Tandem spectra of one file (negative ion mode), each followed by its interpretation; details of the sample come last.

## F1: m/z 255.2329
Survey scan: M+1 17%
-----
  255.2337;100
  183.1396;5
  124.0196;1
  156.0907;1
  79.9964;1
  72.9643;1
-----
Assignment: Ion formula C16H31O2-; adduct and structure open. Observed at 3.3 min. CE 40.
Peaks:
- 255.2337 C16H31O2- (precursor)
- 183.1396 C11H19O2- loss of C5H12

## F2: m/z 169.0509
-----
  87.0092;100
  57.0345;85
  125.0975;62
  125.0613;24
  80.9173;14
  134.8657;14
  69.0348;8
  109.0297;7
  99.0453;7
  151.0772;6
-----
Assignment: Ion formula C8H9O4-; adduct and structure open. Observed at 6.1 min. CE 40.
Peaks:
- 125.0613 C7H9O2- loss of CO2
- 109.0297 C6H5O2- loss of C2H4O2
- 99.0453 C5H7O2- loss of C3H2O2
- 87.0092 C3H3O3- loss of C5H6O
- 69.0348 C4H5O-
- 57.0345 C3H5O-

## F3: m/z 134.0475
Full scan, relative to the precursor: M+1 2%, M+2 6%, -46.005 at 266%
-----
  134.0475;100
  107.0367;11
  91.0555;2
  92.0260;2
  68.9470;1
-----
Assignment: Ion formula C5H4N5-; adduct and structure open. Observed at 6.5 min. CE 40.
Peaks:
- 134.0475 C5H4N5- (precursor)
- 107.0367 C4H3N4- loss of HCN
- 92.0260 C4H2N3- loss of CH2N2

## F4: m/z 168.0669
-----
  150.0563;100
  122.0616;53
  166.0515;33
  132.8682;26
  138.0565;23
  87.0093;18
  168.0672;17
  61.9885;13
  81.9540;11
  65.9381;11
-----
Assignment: Ion formula C8H10NO3-; adduct and structure open. Observed at 6.7 min. CE 40.
Peaks:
- 168.0672 C8H10NO3- (precursor)
- 150.0563 C8H8NO2- loss of H2O
- 138.0565 C7H8NO2- loss of CH2O
- 122.0616 C7H8NO- loss of CH2O2
- 87.0093 C3H3O3- loss of C5H7N

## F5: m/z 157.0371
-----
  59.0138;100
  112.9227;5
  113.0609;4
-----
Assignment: C4H5N4O3-; most likely C4H6N4O3 as [M-H]-. No structure assigned. Observed at 6.8 min. CE 40.
Chance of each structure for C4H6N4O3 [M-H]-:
- Allantoin, NC(=O)NC1N=C(O)N=C1O, p=48%
- 6-amino-5-hydroxyimino-1,3-diazinane-2,4-dione, NC1NC(=O)NC(=O)C1=NO, p=3%
- none of these, p=49%
Peaks:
- 59.0138 C2H3O2- loss of C2H2N4O

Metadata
Source: Mus musculus
MS platform: Thermo Q Exactive Plus Orbitrap
Genotype: wild type
Treatment: IL-4
Material: bone marrow-derived macrophages
Time: 16 hours
Dose: 20 ng/mL
Sample: chromatography: HILIC; XBridge Amide (100 x 4.6mm, 3.5um)
Data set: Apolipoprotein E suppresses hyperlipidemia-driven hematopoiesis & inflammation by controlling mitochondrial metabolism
